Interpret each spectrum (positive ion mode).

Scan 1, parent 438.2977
84.0813 -- 6.1 C5H10N+
155.0104 -- 6.5 C3H8O5P+
266.2842 -- 100.0 C18H36N+
284.2948 -- 52.3 C18H38NO+
364.2620 -- 5.5 C18H39NO4P+ (loss of C3H6O2)
397.2716 -- 4.2
420.2874 -- 25.8 C21H43NO5P+ (loss of H2O)
438.2977 -- 30.0 C21H45NO6P+ (precursor)
Assignment: LPE O-16:1, C21H44NO6P, [M+H]+ (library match). The chain is known only by its carbons and double bonds. Class: ether lysophosphatidylethanolamine. It comes off at 6.1 min.

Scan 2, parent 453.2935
79.0549 -- 0.5
81.0703 -- 0.6
93.0701 -- 0.5
95.0857 -- 0.7 C7H11+
101.9457 -- 0.5
109.1010 -- 0.6
110.0214 -- 2.0 C3H5NNaO2+
121.1018 -- 0.6 C9H13+
128.0320 -- 10.8 C3H7NNaO3+
140.0312 -- 0.7 C4H7NNaO3+
163.1478 -- 0.6
209.0525 -- 1.0
348.2504 -- 2.2 C19H35NNaO3+
366.2610 -- 14.7 C19H37NNaO4+ (loss of C3H5NO2)
391.2941 -- 1.2 C21H40N2NaO3+ (loss of CH2O3)
435.2825 -- 6.2 C22H40N2NaO5+ (loss of H2O)
453.2937 -- 100.0 C22H42N2NaO6+ (precursor)
Assignment: Likely formula C22H42N2O6 ([M+Na]+, ion C22H42N2NaO6+). Class: Carboxylic acids and derivatives. Confidence 0.99. It comes off at 6.1 min.
Structure candidates for C22H42N2O6 [M+Na]+, most likely first: N-3-hydroxy-13-methyl-hexadecanoyl glycyl-serine, CC(C)CCCCCCCCCCCC(O)CC(=O)NCC(=O)NC(CO)C(=O)O: 0.44; CCCCCCCCCCCCCCC(O)CC(=O)NCC(=O)NC(CO)C(=O)O (in silico): 0.05; something else: 0.51

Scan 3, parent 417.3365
81.0705 -- 27.3 C6H9+
95.0860 -- 28.4 C7H11+
107.0858 -- 17.7 C8H11+
109.1017 -- 16.6 C8H13+
119.0859 -- 10.5 C9H11+
121.1014 -- 14.3 C9H13+
133.1014 -- 11.3 C10H13+
135.1169 -- 20.6 C10H15+
147.1169 -- 14.4 C11H15+
149.0959 -- 12.3 C10H13O+
149.1326 -- 14.7 C11H17+
161.1327 -- 13.8 C12H17+
175.1481 -- 23.0 C13H19+
189.1638 -- 17.9 C14H21+
201.1636 -- 19.0 C15H21+
203.1791 -- 15.8 C15H23+
215.1792 -- 17.9 C16H23+
229.1950 -- 13.3 C17H25+
237.1841 -- 14.0
243.2113 -- 21.7 C18H27+
381.3133 -- 13.8
399.3251 -- 100.0 C27H43O2+ (loss of H2O)
Assignment: The ion is C27H45O3+. Class: Steroids and steroid derivatives. Confidence 1.00. It comes off at 6.2 min.
Structure candidates, most likely first: 3beta,7beta-Dihydroxy-5beta-cholestan-26-oic acid, CC(CCCC(C)C1CCC2C3C(O)CC4CC(O)CCC4(C)C3CCC12C)C(=O)O as [M+H-H2O]+: 0.12; 3beta,12alpha-Dihydroxy-5beta-cholestan-26-oic acid, CC(CCCC(C)C1CCC2C3CCC4CC(O)CCC4(C)C3CC(O)C12C)C(=O)O as [M+H-H2O]+: 0.05; 3-hydroxy-5-cholestenoic acid, CC(CCCC(C)C1CCC2C3CC=C4CC(O)CCC4(C)C3CCC12C)C(=O)O as [M+H]+: 0.04; something else: 0.79

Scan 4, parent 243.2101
81.0705 -- 10.9 C6H9+
93.0703 -- 5.1 C7H9+
95.0860 -- 9.9 C7H11+
105.0703 -- 4.2 C8H9+
107.0859 -- 5.9 C8H11+
109.1017 -- 6.1 C8H13+
119.0859 -- 3.6 C9H11+
121.1013 -- 3.7 C9H13+
123.1169 -- 2.8 C9H15+
131.0854 -- 2.5 C10H11+
133.1015 -- 9.1 C10H13+
135.1171 -- 9.4 C10H15+
145.1014 -- 3.2 C11H13+ (loss of C7H14)
147.1169 -- 12.4 C11H15+ (loss of C7H12)
149.1326 -- 10.3 C11H17+ (loss of C7H10)
159.1170 -- 3.8 C12H15+ (loss of C6H12)
161.1328 -- 7.1 C12H17+ (loss of C6H10)
173.1329 -- 5.0 C13H17+ (loss of C5H10)
187.1480 -- 10.8 C14H19+ (loss of C4H8)
201.1640 -- 3.8 C15H21+ (loss of C3H6)
225.1641 -- 3.1
243.2108 -- 100.0 C18H27+ (precursor)
Assignment: The ion is C18H27+. Confidence 1.00. It comes off at 5.7 min.

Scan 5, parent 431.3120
81.0705 -- 4.4 C6H9+
83.0861 -- 4.2 C6H11+
88.0399 -- 3.8
95.0861 -- 5.6 C7H11+
97.1016 -- 7.0 C7H13+
106.0503 -- 47.1 C3H8NO3+
107.0859 -- 3.3
109.1016 -- 3.3
116.0345 -- 17.7 C4H6NO3+
121.1016 -- 3.3
135.1169 -- 3.9
145.0608 -- 100.0 C5H9N2O3+
163.0714 -- 8.7 C5H11N2O4+
187.0714 -- 5.7 C7H11N2O4+
233.2266 -- 5.2 C17H29+
251.2368 -- 3.9
280.2635 -- 24.4 C18H34NO+
298.2740 -- 31.2 C18H36NO2+
326.2690 -- 36.9 C19H36NO3+
395.2922 -- 26.8 C22H39N2O4+ (loss of 2 H2O)
413.3025 -- 55.5 C22H41N2O5+ (loss of H2O)
Assignment: Likely formula C22H42N2O6 ([M+H]+, ion C22H43N2O6+). Class: Carboxylic acids and derivatives. Confidence 0.98. It comes off at 6.1 min.
Structure candidates for C22H42N2O6 [M+H]+, most likely first: N-3-hydroxy-13-methyl-hexadecanoyl glycyl-serine, CC(C)CCCCCCCCCCCC(O)CC(=O)NCC(=O)NC(CO)C(=O)O: 0.30; CCCCCCCCCCCCCCC(O)CC(=O)NCC(=O)NC(CO)C(=O)O (in silico): 0.03; CCCC(C)CCCCCCCCCC(O)CC(=O)NCC(=O)NC(CO)C(=O)O: 0.03; something else: 0.64

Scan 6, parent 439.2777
109.1017 -- 1.7 C8H13+
121.1012 -- 1.3 C9H13+
128.0320 -- 12.0 C3H7NNaO3+
203.7741 -- 1.1
334.2341 -- 1.8
352.2459 -- 17.3 C18H35NNaO4+ (loss of C3H5NO2)
377.2766 -- 1.2 C20H38N2NaO3+ (loss of CH2O3)
393.3121 -- 1.1
398.2748 -- 13.5
421.2679 -- 9.2 C21H38N2NaO5+ (loss of H2O)
435.6694 -- 1.2
439.2777 -- 100.0 C21H40N2NaO6+ (precursor)
Assignment: Likely formula C21H40N2O6 ([M+Na]+, ion C21H40N2NaO6+). Confidence 0.95. It comes off at 6.0 min.

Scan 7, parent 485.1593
95.0497 -- 4.6 C6H7O+
107.0495 -- 35.8 C7H7O+
121.0650 -- 19.3 C8H9O+
165.0183 -- 23.8 C8H5O4+
177.0182 -- 26.5 C9H5O4+
183.0288 -- 22.9 C8H7O5+
191.0338 -- 3.1
195.0288 -- 84.0 C9H7O5+
203.0339 -- 3.4
253.0495 -- 16.2 C15H9O4+
271.0601 -- 34.4 C15H11O5+
273.0757 -- 20.8 C15H13O5+
285.0757 -- 53.8 C16H13O5+
289.0704 -- 14.3 C15H13O6+
297.0757 -- 90.0 C17H13O5+
373.1070 -- 5.7 C23H17O5+
379.1176 -- 59.1 C22H19O6+
391.1176 -- 100.0 C23H19O6+ (loss of C6H6O)
Assignment: Likely formula C29H24O7 ([M+H]+, ion C29H25O7+). Class: Diarylheptanoids. Confidence 1.00. It comes off at 5.9 min.

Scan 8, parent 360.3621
91.0547 -- 35.3 C7H7+
268.2999 -- 24.5 C18H38N+ (loss of C7H8)
319.2424 -- 1.3
360.3624 -- 100.0 C25H46N+ (precursor)
Assignment: The ion is C25H46N+. Class: Benzene and substituted derivatives. Confidence 1.00. It comes off at 6.2 min.

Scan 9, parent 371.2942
81.0705 -- 38.8 C6H9+
93.0703 -- 17.0 C7H9+
95.0860 -- 25.5 C7H11+
105.0702 -- 14.0 C8H9+
107.0860 -- 19.2 C8H11+
109.1016 -- 14.2 C8H13+
115.0758 -- 18.8 C6H11O2+
119.0857 -- 14.5 C9H11+
121.1014 -- 19.3 C9H13+
133.1014 -- 19.9 C10H13+
135.1170 -- 36.2 C10H15+
147.1167 -- 24.9 C11H15+
149.0963 -- 56.0 C10H13O+
149.1325 -- 24.6 C11H17+
161.1324 -- 59.1 C12H17+
163.1482 -- 12.7 C12H19+
175.1483 -- 29.2 C13H19+
189.1635 -- 16.4 C14H21+
215.1796 -- 19.0 C16H23+
235.1688 -- 18.9 C15H23O2+
289.2166 -- 15.2 C19H29O2+ (loss of C6H10)
371.2949 -- 100.0 C25H39O2+ (precursor)
Assignment: The ion is C25H39O2+. Class: Steroids and steroid derivatives. Confidence 1.00. It comes off at 5.9 min.

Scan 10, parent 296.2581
79.0548 -- 11.3 C6H7+
81.0705 -- 35.0 C6H9+
83.0861 -- 20.0 C6H11+
93.0704 -- 20.2 C7H9+
95.0860 -- 34.3 C7H11+
97.1017 -- 8.1 C7H13+
107.0859 -- 22.7 C8H11+
109.1016 -- 27.0 C8H13+
121.1014 -- 28.3 C9H13+
123.1170 -- 15.3 C9H15+
127.1120 -- 8.9 C8H15O+
135.1168 -- 32.8 C10H15+
141.1273 -- 19.8 C9H17O+
149.1324 -- 8.8 C11H17+
153.1274 -- 43.8 C10H17O+
183.1379 -- 10.6 C11H19O2+
219.2105 -- 7.9 C16H27+ (loss of C2H7NO2)
233.2262 -- 14.0 C17H29+ (loss of CH5NO2)
243.2106 -- 13.9 C18H27+ (loss of 2 H2O + NH3)
261.2212 -- 25.0 C18H29O+ (loss of H2O + NH3)
279.2318 -- 100.0 C18H31O2+ (loss of NH3)
296.2588 -- 31.0 C18H34NO2+ (precursor)
Assignment: The ion is C18H34NO2+. Confidence 1.00. It comes off at 6.1 min.

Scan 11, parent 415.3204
81.0705 -- 19.3 C6H9+
95.0860 -- 20.8 C7H11+
107.0860 -- 16.3 C8H11+
109.1016 -- 13.4 C8H13+
119.0858 -- 100.0 C9H11+
121.1013 -- 14.0 C9H13+
133.1016 -- 10.5 C10H13+
135.1169 -- 17.8 C10H15+
147.1168 -- 16.6 C11H15+
149.1325 -- 13.7 C11H17+
159.1170 -- 9.6 C12H15+
161.1324 -- 18.7 C12H17+
163.1482 -- 10.0 C12H19+
175.1481 -- 11.9 C13H19+
189.1637 -- 15.2 C14H21+
201.1636 -- 12.2 C15H21+
203.1796 -- 14.3 C15H23+
215.1792 -- 22.2 C16H23+
243.2106 -- 11.6 C18H27+
257.2264 -- 9.7 C19H29+
397.3093 -- 12.9 C27H41O2+ (loss of H2O)
415.3207 -- 89.6 C27H43O3+ (precursor)
Assignment: The ion is C27H43O3+. Class: Steroids and steroid derivatives. Confidence 1.00. It comes off at 6.0 min.

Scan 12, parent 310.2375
81.0705 -- 14.0 C6H9+
93.0702 -- 7.6 C7H9+
95.0497 -- 12.1 C6H7O+
95.0862 -- 8.8 C7H11+
105.0702 -- 9.2 C8H9+
107.0855 -- 10.5 C8H11+
109.1015 -- 13.6 C8H13+
121.1012 -- 9.6 C9H13+
123.1168 -- 6.6 C9H15+
127.1120 -- 25.8 C8H15O+
131.0856 -- 8.1 C10H11+
145.1012 -- 8.5 C11H13+
147.1168 -- 10.3 C11H15+
149.0963 -- 46.4 C10H13O+
163.1121 -- 13.1 C11H15O+
166.1226 -- 7.8 C10H16NO+
179.1431 -- 24.0 C12H19O+
229.1946 -- 6.7 C17H25+ (loss of CH7NO3)
247.2056 -- 100.0 C17H27O+ (loss of CH5NO2)
275.2007 -- 83.6 C18H27O2+ (loss of H2O + NH3)
292.2269 -- 17.9 C18H30NO2+ (loss of H2O)
293.2114 -- 40.4 C18H29O3+ (loss of NH3)
Assignment: The ion is C18H32NO3+. Confidence 1.00. It comes off at 5.7 min.

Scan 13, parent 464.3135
81.0705 -- 7.5 C6H9+
83.0861 -- 3.6
84.0813 -- 6.7 C5H10N+
95.0861 -- 6.3 C7H11+
98.9849 -- 6.2 H4O4P+
109.1016 -- 6.4 C8H13+
155.0106 -- 5.2 C3H8O5P+
173.0206 -- 4.1 C3H10O6P+
292.2997 -- 100.0 C20H38N+
310.3105 -- 65.5 C20H40NO+
390.2774 -- 7.4 C20H41NO4P+ (loss of C3H6O2)
446.3030 -- 33.4 C23H45NO5P+ (loss of H2O)
464.3133 -- 44.1 C23H47NO6P+ (precursor)
Assignment: Likely formula C23H46NO6P ([M+H]+, ion C23H47NO6P+). Class: Glycerophospholipids. Confidence 0.96. It comes off at 6.2 min.
Structure candidates for C23H46NO6P [M+H]+, most likely first: CCCCCC=CCC=CCCCCCCCCNCCOP(=O)(O)OCC(O)CO (in silico): 0.13; something else: 0.87

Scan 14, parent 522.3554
86.0970 -- 17.5 C5H12N+
104.1074 -- 79.8 C5H14NO+
125.0000 -- 7.1 C2H6O4P+
184.0734 -- 100.0 C5H15NO4P+
504.3454 -- 8.6 C26H51NO6P+ (loss of H2O)
522.3549 -- 21.7 C26H53NO7P+ (precursor)
Assignment: Fragments are those of a lysophosphatidylcholine. Mass fits LPC 18:1, C26H52NO7P, as [M+H]+. Double-bond position and branching are not determined. It comes off at 6.1 min.

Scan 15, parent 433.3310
81.0704 -- 21.2 C6H9+
93.0704 -- 11.9 C7H9+
95.0860 -- 31.0 C7H11+
107.0858 -- 16.1 C8H11+
109.1015 -- 18.9 C8H13+
121.1014 -- 16.1 C9H13+
133.1015 -- 15.0 C10H13+
135.1170 -- 23.7 C10H15+
147.1168 -- 20.3 C11H15+
149.1325 -- 15.8 C11H17+
159.1171 -- 11.0 C12H15+
161.1323 -- 22.3 C12H17+
163.1481 -- 11.6 C12H19+
175.1480 -- 22.6 C13H19+
189.1637 -- 17.4 C14H21+
201.1641 -- 17.7 C15H21+
203.1797 -- 13.9 C15H23+
215.1794 -- 21.5 C16H23+
243.2107 -- 20.4 C18H27+
257.2258 -- 14.7 C19H29+
397.3097 -- 18.9 C27H41O2+ (loss of 2 H2O)
415.3207 -- 100.0 C27H43O3+ (loss of H2O)
Assignment: The ion is C27H45O4+. Confidence 1.00. It comes off at 6.0 min.

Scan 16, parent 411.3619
81.0704 -- 5.3 C6H9+
95.0859 -- 4.6 C7H11+
109.1017 -- 3.3
121.1014 -- 3.9
149.0962 -- 100.0 C10H13O+
175.1119 -- 16.4 C12H15O+
189.1274 -- 75.1 C13H17O+
203.1437 -- 8.9 C14H19O+
365.2306 -- 3.5
411.3654 -- 11.1 C29H47O+ (precursor)
Assignment: The ion is C29H47O+. Class: Prenol lipids. Confidence 0.99. It comes off at 6.0 min.

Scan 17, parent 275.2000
81.0706 -- 7.7 C6H9+
93.0704 -- 11.5 C7H9+
95.0861 -- 16.5 C7H11+
105.0702 -- 8.6 C8H9+
107.0860 -- 11.3 C8H11+
109.1014 -- 12.7 C8H13+
119.0857 -- 10.8 C9H11+
121.1014 -- 12.0 C9H13+
133.1012 -- 13.7 C10H13+
135.1169 -- 12.9 C10H15+
145.1010 -- 8.6 C11H13+
147.1169 -- 23.7 C11H15+
149.0960 -- 8.5 C10H13O+
159.1170 -- 7.8 C12H15+
161.1327 -- 17.0 C12H17+
167.1072 -- 6.6 C10H15O2+
175.1485 -- 9.1 C13H19+
179.1068 -- 10.3 C11H15O2+ (loss of C7H12)
215.1792 -- 13.5 C16H23+ (loss of C2H4O2)
239.1795 -- 15.2 C18H23+ (loss of 2 H2O)
257.1902 -- 19.1 C18H25O+ (loss of H2O)
275.2005 -- 100.0 C18H27O2+ (precursor)
Assignment: The ion is C18H27O2+. Confidence 1.00. It comes off at 5.7 min.

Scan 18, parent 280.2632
81.0705 -- 97.3 C6H9+
83.0862 -- 41.7 C6H11+
93.0704 -- 21.6 C7H9+
95.0860 -- 100.0 C7H11+
97.1017 -- 33.6 C7H13+
100.0762 -- 16.2 C5H10NO+
105.0703 -- 18.3 C8H9+
107.0856 -- 23.3 C8H11+
109.1016 -- 68.9 C8H13+
119.0857 -- 16.7 C9H11+
121.1011 -- 32.1 C9H13+
123.1172 -- 31.3 C9H15+
133.1013 -- 37.5 C10H13+
135.1168 -- 23.1 C10H15+
147.1165 -- 30.1 C11H15+
149.1326 -- 22.7 C11H17+
161.1326 -- 22.1
163.1480 -- 20.5 C12H19+
175.1485 -- 18.2
245.2265 -- 69.5 C18H29+ (loss of H2O + NH3)
263.2371 -- 77.5 C18H31O+ (loss of NH3)
280.2633 -- 62.0 C18H34NO+ (precursor)
Assignment: The ion is C18H34NO+. Class: Fatty Acyls. Confidence 0.99. It comes off at 6.0 min.

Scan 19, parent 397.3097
81.0705 -- 9.1 C6H9+
95.0860 -- 7.9 C7H11+
105.0703 -- 8.1 C8H9+
107.0856 -- 6.8 C8H11+
109.1015 -- 8.2 C8H13+
119.0857 -- 6.7 C9H11+
121.1018 -- 6.0 C9H13+
133.1011 -- 8.0 C10H13+
135.1175 -- 6.1 C10H15+
145.1013 -- 12.6 C11H13+
147.1170 -- 8.4 C11H15+
159.1170 -- 13.8 C12H15+
161.1324 -- 7.9 C12H17+
171.1172 -- 6.4 C13H15+
173.1332 -- 6.0 C13H17+
199.1477 -- 7.6 C15H19+
213.1635 -- 11.5 C16H21+
215.1806 -- 7.2 C16H23+
227.1789 -- 9.1 C17H23+
241.1948 -- 10.2 C18H25+
255.2106 -- 11.3 C19H27+
397.3120 -- 100.0 C27H41O2+ (precursor)
Assignment: The ion is C27H41O2+. Class: Steroids and steroid derivatives. Confidence 0.99. It comes off at 6.1 min.

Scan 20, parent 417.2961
81.0706 -- 5.9 C6H9+
83.0862 -- 4.7 C6H11+
95.0860 -- 3.8
97.1017 -- 6.7 C7H13+
106.0502 -- 42.4 C3H8NO3+
109.1016 -- 4.0 C8H13+
116.0344 -- 18.3 C4H6NO3+
119.0858 -- 3.8
121.1017 -- 4.2 C9H13+
135.1170 -- 4.5 C10H15+
145.0608 -- 100.0 C5H9N2O3+
149.0957 -- 3.5
149.1327 -- 4.2 C11H17+
163.0717 -- 7.4 C5H11N2O4+
187.0713 -- 5.6 C7H11N2O4+
219.2108 -- 4.8 C16H27+
237.2213 -- 5.9 C16H29O+
266.2480 -- 25.6 C17H32NO+
284.2586 -- 28.4 C17H34NO2+
312.2534 -- 40.4 C18H34NO3+
381.2748 -- 15.2 C21H37N2O4+ (loss of 2 H2O)
399.2849 -- 32.6 C21H39N2O5+ (loss of H2O)
Assignment: Likely formula C21H40N2O6 ([M+H]+, ion C21H41N2O6+). Class: Carboxylic acids and derivatives. Confidence 0.97. It comes off at 5.9 min.
Structure candidates for C21H40N2O6 [M+H]+, most likely first: CCCCCCCCCCCCCC(O)CC(=O)NCC(=O)NC(CO)C(=O)O (in silico): 0.15; CC(C)CCCCCCCCCCC(O)CC(=O)NCC(=O)NC(CO)C(=O)O (in silico): 0.06; something else: 0.79

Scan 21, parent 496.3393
86.0970 -- 17.3 C5H12N+
104.1074 -- 87.3 C5H14NO+
125.0000 -- 7.0 C2H6O4P+
184.0733 -- 100.0 C5H15NO4P+
478.3291 -- 10.0 C24H49NO6P+ (loss of H2O)
496.3398 -- 24.5 C24H51NO7P+ (precursor)
Assignment: lysophosphatidylcholine; LPC 16:0; C24H50NO7P; [M+H]+. Branching and the place of the chain on the backbone are not determined. It comes off at 6.0 min.

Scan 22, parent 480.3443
86.0970 -- 39.9 C5H12N+
104.1074 -- 100.0 C5H14NO+
124.9999 -- 28.3 C2H6O4P+
181.0261 -- 16.7 C5H10O5P+
184.0733 -- 32.3 C5H15NO4P+
240.0992 -- 15.3 C8H19NO5P+
339.2891 -- 28.4 C21H39O3+
439.3197 -- 3.3
480.3452 -- 92.4 C24H51NO6P+ (precursor)
Assignment: Likely formula C24H50NO6P ([M+H]+, ion C24H51NO6P+). Class: Glycerophospholipids. Confidence 0.95. It comes off at 6.1 min.

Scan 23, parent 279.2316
79.0549 -- 19.6 C6H7+
81.0705 -- 81.0 C6H9+
83.0863 -- 15.4 C6H11+
93.0707 -- 33.5 C7H9+
95.0860 -- 100.0 C7H11+
107.0862 -- 21.3 C8H11+
109.1016 -- 43.2 C8H13+
121.1017 -- 28.9 C9H13+
123.1174 -- 28.4 C9H15+
135.1176 -- 27.6 C10H15+
137.1327 -- 22.3 C10H17+
149.0229 -- 41.4
149.0963 -- 13.3 C10H13O+
149.1329 -- 15.7 C11H17+
153.1280 -- 26.0 C10H17O+
213.9240 -- 33.8
214.9236 -- 36.3
219.0578 -- 49.0
237.9395 -- 17.8
243.2131 -- 13.4
261.2221 -- 20.7 C18H29O+ (loss of H2O)
279.2321 -- 98.0 C18H31O2+ (precursor)
Assignment: The ion is C18H31O2+. Confidence 1.00. It comes off at 6.1 min.

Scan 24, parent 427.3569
81.0705 -- 20.1 C6H9+
93.0702 -- 10.8 C7H9+
95.0860 -- 22.7 C7H11+
107.0860 -- 10.8 C8H11+
109.1014 -- 17.9 C8H13+
119.0859 -- 10.1 C9H11+
121.1015 -- 11.0 C9H13+
123.1171 -- 10.1 C9H15+
135.1168 -- 16.5 C10H15+
147.1170 -- 11.7 C11H15+
149.0962 -- 100.0 C10H13O+
149.1327 -- 13.1 C11H17+
161.1324 -- 15.2 C12H17+
175.1476 -- 13.3 C13H19+
189.1273 -- 23.5 C13H17O+
189.1632 -- 12.7 C14H21+
203.1790 -- 9.7 C15H23+
215.1794 -- 16.1 C16H23+
243.2112 -- 9.3 C18H27+
257.2274 -- 9.4 C19H29+
409.3055 -- 10.3
427.3584 -- 53.7 C29H47O2+ (precursor)
Assignment: The ion is C29H47O2+. Class: Steroids and steroid derivatives. Confidence 0.99. It comes off at 6.3 min.

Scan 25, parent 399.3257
81.0704 -- 12.8 C6H9+
95.0860 -- 13.1 C7H11+
107.0859 -- 7.9 C8H11+
109.1015 -- 100.0 C8H13+
127.1120 -- 38.4 C8H15O+
133.1010 -- 8.1 C10H13+
135.1171 -- 7.7 C10H15+
143.0857 -- 9.8 C11H11+
145.1011 -- 11.6 C11H13+
147.1170 -- 8.8 C11H15+
159.1167 -- 8.5 C12H15+
161.1325 -- 9.0 C12H17+
183.1169 -- 11.2 C14H15+
211.1485 -- 8.7 C16H19+
223.1481 -- 8.0
225.1638 -- 25.9 C17H21+
251.1788 -- 22.4
255.2110 -- 33.2 C19H27+
281.2257 -- 14.3
363.3051 -- 37.7 C27H39+ (loss of 2 H2O)
381.3163 -- 23.9 C27H41O+ (loss of H2O)
399.3257 -- 44.0 C27H43O2+ (precursor)
Assignment: The ion is C27H43O2+. Class: Steroids and steroid derivatives. Confidence 0.99. It comes off at 6.1 min.
Structure candidates, most likely first: CC(CCC1OC1(C)C)C1CCC2C3=CC=C4CC(O)CCC4(C)C3CCC21C as [M+H]+: 0.06; CC(C)CCC(O)C(C)(O)C1CCC2C3=CC=C4CC(O)CCC4(C)C3CCC21C as [M+H-H2O]+: 0.05; something else: 0.89

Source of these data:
Organism or sample type: Mus musculus
Instrument: Q Exactive
Preparation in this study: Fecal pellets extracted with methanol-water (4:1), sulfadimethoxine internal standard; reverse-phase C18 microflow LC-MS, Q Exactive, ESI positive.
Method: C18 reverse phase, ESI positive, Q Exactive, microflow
Material: feces
Time: day 54
Treatment: iron-deficient diet
Health: healthy
Extract: methanol-water (4:1)
Title: 09182020 Mouse diet study microflow
Tags: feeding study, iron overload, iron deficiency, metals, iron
